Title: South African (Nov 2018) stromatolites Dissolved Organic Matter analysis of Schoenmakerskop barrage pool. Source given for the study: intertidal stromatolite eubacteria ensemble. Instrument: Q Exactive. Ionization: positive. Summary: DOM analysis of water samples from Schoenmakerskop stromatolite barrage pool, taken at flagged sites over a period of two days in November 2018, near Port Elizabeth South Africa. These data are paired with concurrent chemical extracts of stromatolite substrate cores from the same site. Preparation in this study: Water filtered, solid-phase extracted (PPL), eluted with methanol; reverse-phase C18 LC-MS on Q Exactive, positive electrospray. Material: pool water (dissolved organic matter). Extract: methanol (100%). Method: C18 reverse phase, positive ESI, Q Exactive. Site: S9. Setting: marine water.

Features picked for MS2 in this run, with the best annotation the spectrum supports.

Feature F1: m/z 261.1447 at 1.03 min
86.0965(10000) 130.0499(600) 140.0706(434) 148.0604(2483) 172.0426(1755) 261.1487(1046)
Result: Level 3: C11H20N2O5 | [M+H]+ | Leu-Glu or isomer | CC(C)CC(N)C(=O)NC(CCC(=O)O)C(=O)O The isomer Isoleucylglutamate (CCC(C)C(N)C(=O)NC(CCC(=O)O)C(=O)O) fits about as well.
Assigned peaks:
  m/z 86.0965 C5H12N+
  m/z 130.0499 C5H8NO3+
  m/z 148.0604 C5H10NO4+

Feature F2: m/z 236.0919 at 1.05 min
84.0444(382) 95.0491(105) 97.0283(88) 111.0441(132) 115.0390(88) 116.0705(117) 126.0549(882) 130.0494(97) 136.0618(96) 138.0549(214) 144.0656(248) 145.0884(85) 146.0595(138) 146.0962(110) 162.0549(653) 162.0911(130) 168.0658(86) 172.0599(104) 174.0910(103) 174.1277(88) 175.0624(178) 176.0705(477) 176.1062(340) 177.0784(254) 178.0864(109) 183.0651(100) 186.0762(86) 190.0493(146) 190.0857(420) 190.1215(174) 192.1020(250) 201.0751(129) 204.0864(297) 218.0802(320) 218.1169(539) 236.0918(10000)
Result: Composition C12H14NO4+; not identified further. Confidence 0.99.
Assigned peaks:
  m/z 84.0444 C4H6NO+
  m/z 95.0491 C6H7O+
  m/z 97.0283 C5H5O2+
  m/z 111.0441 C6H7O2+
  m/z 115.0390 C5H7O3+
  m/z 116.0705 C5H10NO2+
  m/z 126.0549 C6H8NO2+
  m/z 130.0494 C5H8NO3+
  m/z 138.0549 C7H8NO2+ loss of C5H6O2
  m/z 144.0656 C6H10NO3+ loss of C6H4O
  m/z 146.0595 C9H8NO+ loss of C3H6O3
  m/z 146.0962 C10H12N+ loss of C2H2O4
  m/z 162.0549 C9H8NO2+ loss of C3H6O2
  m/z 162.0911 C10H12NO+ loss of C2H2O3
  m/z 168.0658 C8H10NO3+ loss of C4H4O
  m/z 172.0599 C7H10NO4+ loss of C5H4
  m/z 174.0910 C11H12NO+ loss of CH2O3
  m/z 175.0624 C10H9NO2+•
  m/z 176.0705 C10H10NO2+ loss of C2H4O2
  m/z 177.0784 C10H11NO2+•
  m/z 178.0864 C10H12NO2+ loss of C2H2O2
  m/z 183.0651 C9H11O4+ loss of C3H3N
  m/z 186.0762 C8H12NO4+ loss of C4H2
  m/z 190.0493 C10H8NO3+ loss of C2H6O
  m/z 190.0857 C11H12NO2+ loss of CH2O2
  m/z 192.1020 C11H14NO2+ loss of CO2
  m/z 218.0802 C12H12NO3+ loss of H2O
  m/z 236.0918 precursor

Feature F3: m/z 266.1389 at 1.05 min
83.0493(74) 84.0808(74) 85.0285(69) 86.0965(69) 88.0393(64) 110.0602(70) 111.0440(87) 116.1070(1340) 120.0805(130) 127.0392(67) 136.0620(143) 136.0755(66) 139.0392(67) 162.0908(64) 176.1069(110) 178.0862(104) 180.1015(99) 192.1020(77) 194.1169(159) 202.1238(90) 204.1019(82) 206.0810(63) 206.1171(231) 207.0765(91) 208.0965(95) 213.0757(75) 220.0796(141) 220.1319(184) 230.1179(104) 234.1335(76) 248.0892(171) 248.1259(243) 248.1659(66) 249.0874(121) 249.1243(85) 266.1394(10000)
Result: Composition C14H20NO4+; not identified further. Confidence 1.00.
Assigned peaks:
  m/z 83.0493 C5H7O+
  m/z 84.0808 C5H10N+
  m/z 85.0285 C4H5O2+
  m/z 86.0965 C5H12N+
  m/z 88.0393 C3H6NO2+
  m/z 110.0602 C6H8NO+
  m/z 111.0440 C6H7O2+
  m/z 116.1070 C6H14NO+
  m/z 120.0805 C8H10N+
  m/z 127.0392 C6H7O3+
  m/z 136.0755 C8H10NO+
  m/z 139.0392 C7H7O3+
  m/z 162.0908 C10H12NO+
  m/z 176.1069 C11H14NO+ loss of C3H6O3
  m/z 178.0862 C10H12NO2+ loss of C4H8O2
  m/z 180.1015 C10H14NO2+ loss of C4H6O2
  m/z 192.1020 C11H14NO2+ loss of C3H6O2
  m/z 194.1169 C11H16NO2+ loss of C3H4O2
  m/z 204.1019 C12H14NO2+ loss of C2H6O2
  m/z 206.0810 C11H12NO3+ loss of C3H8O
  m/z 206.1171 C12H16NO2+ loss of C2H4O2
  m/z 208.0965 C11H14NO3+ loss of C3H6O
  m/z 230.1179 C14H16NO2+ loss of 2 H2O
  m/z 266.1394 precursor

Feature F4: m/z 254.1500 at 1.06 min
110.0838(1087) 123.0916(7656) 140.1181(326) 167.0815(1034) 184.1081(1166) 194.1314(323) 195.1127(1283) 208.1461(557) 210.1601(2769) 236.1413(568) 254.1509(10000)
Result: Ion C12H20N3O3+, likely [M+H]+ of C12H19N3O3; structure open. Class: Carboxylic acids and derivatives. Confidence 0.87.
Assigned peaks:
  m/z 123.0916 C7H11N2+
  m/z 140.1181 C7H14N3+
  m/z 167.0815 C8H11N2O2+ loss of C4H9NO
  m/z 184.1081 C8H14N3O2+ loss of C4H6O
  m/z 195.1127 C10H15N2O2+ loss of C2H5NO
  m/z 210.1601 C11H20N3O+ loss of CO2
  m/z 254.1509 precursor

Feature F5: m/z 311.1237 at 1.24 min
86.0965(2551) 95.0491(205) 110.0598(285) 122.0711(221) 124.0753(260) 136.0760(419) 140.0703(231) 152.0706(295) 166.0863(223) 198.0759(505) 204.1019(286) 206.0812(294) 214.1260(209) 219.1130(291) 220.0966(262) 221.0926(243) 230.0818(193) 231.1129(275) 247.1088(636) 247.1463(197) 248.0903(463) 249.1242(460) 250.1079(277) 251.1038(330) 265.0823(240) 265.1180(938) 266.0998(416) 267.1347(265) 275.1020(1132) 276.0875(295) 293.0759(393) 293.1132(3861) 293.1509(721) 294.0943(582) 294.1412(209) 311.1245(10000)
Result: Ion C14H19N2O6+, likely [M+H]+ of C14H18N2O6; structure open. Confidence 0.85.
Assigned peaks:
  m/z 86.0965 C5H12N+
  m/z 95.0491 C6H7O+
  m/z 110.0598 C6H8NO+
  m/z 124.0753 C7H10NO+
  m/z 136.0760 C8H10NO+
  m/z 140.0703 C7H10NO2+
  m/z 152.0706 C8H10NO2+
  m/z 166.0863 C9H12NO2+
  m/z 198.0759 C9H12NO4+
  m/z 204.1019 C12H14NO2+
  m/z 206.0812 C11H12NO3+
  m/z 219.1130 C12H15N2O2+ loss of C2H4O4
  m/z 220.0966 C12H14NO3+ loss of C2H5NO3
  m/z 221.0926 C11H13N2O3+ loss of C3H6O3
  m/z 230.0818 C13H12NO3+ loss of CH7NO3
  m/z 231.1129 C13H15N2O2+ loss of CH4O4
  m/z 249.1242 C13H17N2O3+ loss of CH2O3
  m/z 250.1079 C13H16NO4+ loss of CH3NO2
  m/z 265.0823 C12H13N2O5+ loss of C2H6O
  m/z 265.1180 C13H17N2O4+ loss of CH2O2
  m/z 267.1347 C13H19N2O4+ loss of CO2
  m/z 275.1020 C14H15N2O4+ loss of 2 H2O
  m/z 276.0875 C14H14NO5+ loss of H2O + NH3
  m/z 293.1132 C14H17N2O5+ loss of H2O
  m/z 311.1245 precursor
